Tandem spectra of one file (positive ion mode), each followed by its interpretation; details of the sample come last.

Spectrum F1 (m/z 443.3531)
443.3492   999 C29H47O3+ precursor, 425.3397   559 C29H45O2+, 95.0856   452 C7H11+, 81.0698   434 C6H9+, 109.1011   355 C8H13+, 69.0699   311 C5H9+, 83.0854   309 C6H11+, 107.0852   292 C8H11+, 57.0701   264 C4H9+, 71.0856   262 C5H11+
-> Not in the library, but it fragments like Ergosterol peroxide (CC(C)C(C)C=CC(C)C1CCC2C1(C)CCC1C23C=CC2(CC(O)CCC12C)OO3) offset by +14.0157 = +CH2. That gives C29H46O3 ([M+H]+). Suggests one more CH2 (methylated form or homolog). The scaffold is a hypothesis. Observed at 8.1 min.

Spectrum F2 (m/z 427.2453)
427.2452   999 C24H36NaO5+ precursor, 167.1040   171 C8H16NaO2+, 315.1198   145 C16H20NaO5+, 81.0698   93 C6H9+, 189.0160   89 C8H6NaO4+, 95.0856   85 C7H11+, 301.1398   84 C16H22NaO4+, 109.1009   80 C8H13+, 69.0698   56 C5H9+, 57.0701   53 C4H9+
-> Ion C24H36NaO5+, likely [M+Na]+ of C24H36O5; structure open. (p = 0.93). Observed at 7.9 min.

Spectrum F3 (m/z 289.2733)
57.0702   999 C4H9+, 71.0856   900 C5H11+, 85.1012   612 C6H13+, 107.0701   291 C4H11O3+, 89.0597   248, 249.1565   88, 113.0597   87, 171.1380   86, 166.0975   68, 124.0867   39
-> Ion C17H37O3+, likely [M+H]+ of C17H36O3; structure open. (p = 0.97). Observed at 7.4 min.
Possible structures for C17H36O3 [M+H]+ (probability): 2-(2-tridecoxyethoxy)ethanol, CCCCCCCCCCCCCOCCOCCO, p=0.27 | other, p=0.73

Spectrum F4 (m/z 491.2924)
57.0701   999 C4H9+, 435.2287   704 C24H36O5P+, 379.1662   627 C20H28O5P+, 149.0959   467 C10H13O+, 323.1037   379 C16H20O5P+, 267.0415   255 C12H12O5P+, 81.0700   107 C6H9+, 380.1685   102, 95.0855   101 C7H11+, 436.2312   89
-> Ion C28H44O5P+, likely [M+H]+ of C28H43O5P; structure open. (p = 0.94). Observed at 8.4 min.

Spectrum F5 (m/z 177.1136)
137.0820   999 C6H9N4+, 97.0396   224, 56.0134   201, 138.1023   184 C7H12N3+, 95.0603   183 C5H7N2+, 136.0867   142 C7H10N3+, 138.0662   110, 110.0712   95 C5H8N3+, 96.0556   87 C4H6N3+, 97.0760   74 C5H9N2+
-> The ion is C9H13N4+. Possibly formed in the source. (p = 0.94). Observed at 10.6 min.

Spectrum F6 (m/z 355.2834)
109.1011   999 C8H13+, 95.0854   814 C7H11+, 57.0701   756 C4H9+, 81.0698   745 C6H9+, 67.0543   674 C5H7+, 245.2261   643 C18H29+, 263.2366   574 C18H31O+, 83.0854   443 C6H11+, 121.1010   313 C9H13+, 69.0699   311 C5H9+
-> The ion is C21H39O4+. (p = 1.00). Observed at 6.6 min.

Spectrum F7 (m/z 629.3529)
227.1273   999 C12H19O4+, 125.0959   476 C8H13O+, 189.1119   448 C9H17O4+, 253.1426   434 C14H21O4+, 423.2372   407 C23H35O7+, 133.1010   339 C10H13+, 151.1115   317 C10H15O+, 97.1011   295 C7H13+, 107.0855   258 C8H11+, 109.1010   238 C8H13+
-> Ion C32H53O12+, likely [M+H]+ of C32H52O12; structure open. (p = 0.77). Observed at 6.1 min.

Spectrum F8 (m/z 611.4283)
611.4326   999 C38H59O6+ precursor, 95.0854   748 C7H11+, 437.3413   703 C30H45O2+, 109.1011   588 C8H13+, 229.1589   477 C16H21O+, 283.2629   438 C18H35O2+, 137.1324   433 C10H17+, 107.0855   412 C8H11+, 81.0697   376 C6H9+, 419.3308   359 C30H43O+
-> The ion is C38H59O6+. (p = 0.93). Observed at 7.7 min.

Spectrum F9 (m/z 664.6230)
60.0446   999 C2H6NO+, 311.2942   655 C20H39O2+, 309.2782   460 C20H37O2+, 280.2632   357 C18H34NO+, 496.2661   295, 664.6224   196 C42H82NO4+ precursor, 262.2520   175 C18H32N+, 608.3939   162, 552.3306   159, 57.0700   158 C4H9+
-> Ion C42H82NO4+, likely [M]+ of C42H82NO4; structure open. (p = 0.77). Observed at 9.8 min.
Possible structures for C42H82NO4 [M]+ (probability): CCCCCCCCC=CCCCCCCCC(=O)OCC[N+](C)(C)CCOC(=O)CCCCCCCCCCCCCCCCC (in silico), p=0.19 | other, p=0.81

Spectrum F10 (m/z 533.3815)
533.3809   999 C30H54NaO6+ precursor, 277.1411   134 C14H22NaO4+, 249.1094   57 C12H18NaO4+, 195.0995   14 C9H16NaO3+, 147.1165   9 C11H15+, 450.9785   9, 95.0856   9 C7H11+, 107.0855   8 C8H11+, 77.0411   7
-> Ion C30H54NaO6+, likely [M+Na]+ of C30H54O6; structure open. (p = 0.95). Observed at 9.2 min.

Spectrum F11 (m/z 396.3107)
378.2996   999 C23H40NO3+, 81.0699   259 C6H9+, 95.0854   223 C7H11+, 69.0699   156 C5H9+, 379.3020   153, 133.1010   150 C10H13+, 109.1010   146 C8H13+, 145.1011   139 C11H13+, 159.1167   132 C12H15+, 147.1167   119 C11H15+
-> The ion is C23H42NO4+. (p = 0.97). Observed at 8.0 min.

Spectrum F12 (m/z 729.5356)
89.0596   999 C4H9O2+, 133.0859   678 C6H13O3+, 71.0856   386 C5H11+, 57.0701   332 C4H9+, 85.1012   236 C6H13+, 177.1121   185 C8H17O4+, 87.0441   141 C4H7O2+, 227.1272   133 C12H19O4+, 109.1012   111 C8H13+, 95.0855   106 C7H11+
-> Ion C37H77O13+, likely [M+H]+ of C37H76O13; structure open. (p = 0.95). Observed at 7.4 min.
Possible structures for C37H76O13 [M+H]+ (probability): CCCCCCCCCCCCCOCCOCCOCCOCCOCCOCCOCCOCCOCCOCCOCCOCCO, p=0.30 | CC(C)CCCCCCCCCCOCCOCCOCCOCCOCCOCCOCCOCCOCCOCCOCCOCCO, p=0.04 | other, p=0.66

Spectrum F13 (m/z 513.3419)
125.0960   999 C8H13O+, 109.1011   667 C8H13+, 97.1012   586 C7H13+, 513.3423   556 C28H49O8+ precursor, 67.0543   429 C5H7+, 81.0699   422 C6H9+, 107.0855   397 C8H11+, 95.0854   372 C7H11+, 55.0545   292 C4H7+, 227.1273   289 C12H19O4+
-> Ion C28H49O8+; neutral C28H48O8, RDBE 5; structure open. Observed at 6.0 min.

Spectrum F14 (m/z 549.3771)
549.3784   999 C24H57N2O9S+ precursor, 81.0700   37 C6H9+, 95.0857   32 C7H11+, 109.1015   30 C8H13+, 107.0856   26 C8H11+, 121.1013   24 C9H13+, 95.0489   21 C6H7O+, 111.0806   14 C7H11O+, 508.2753   14, 57.0702   14 C4H9+
-> The ion is C24H57N2O9S+. Another ion of the same compound would help confirm this. (p = 0.92). Observed at 7.8 min.

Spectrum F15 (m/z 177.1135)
137.0820   999 C6H9N4+, 97.0396   299, 56.0133   279, 138.1023   159 C7H12N3+, 95.0603   149 C5H7N2+, 138.0661   127, 136.0868   111 C7H10N3+, 96.0555   92 C4H6N3+, 110.0712   92 C5H8N3+, 97.0760   82 C5H9N2+
-> The ion is C9H13N4+. Another ion of the same compound would help confirm this. (p = 0.90). Observed at 11.5 min.

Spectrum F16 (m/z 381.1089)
381.1093   999 C20H22KO5+ precursor, 81.0698   229 C6H9+, 109.1009   198 C8H13+, 95.0854   168 C7H11+, 107.0855   159 C8H11+, 121.1009   154 C9H13+, 125.0959   137 C8H13O+, 69.0699   130 C5H9+, 97.0648   129 C6H9O+, 109.0647   127 C7H9O+
-> Best formula C20H22O5 as [M+K]+; not identified further. Observed at 6.7 min.

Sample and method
Instrument: Q Exactive
Study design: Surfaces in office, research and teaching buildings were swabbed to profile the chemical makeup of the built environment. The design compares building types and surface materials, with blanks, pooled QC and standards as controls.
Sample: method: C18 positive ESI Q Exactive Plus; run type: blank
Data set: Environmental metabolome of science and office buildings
Keywords: built environment
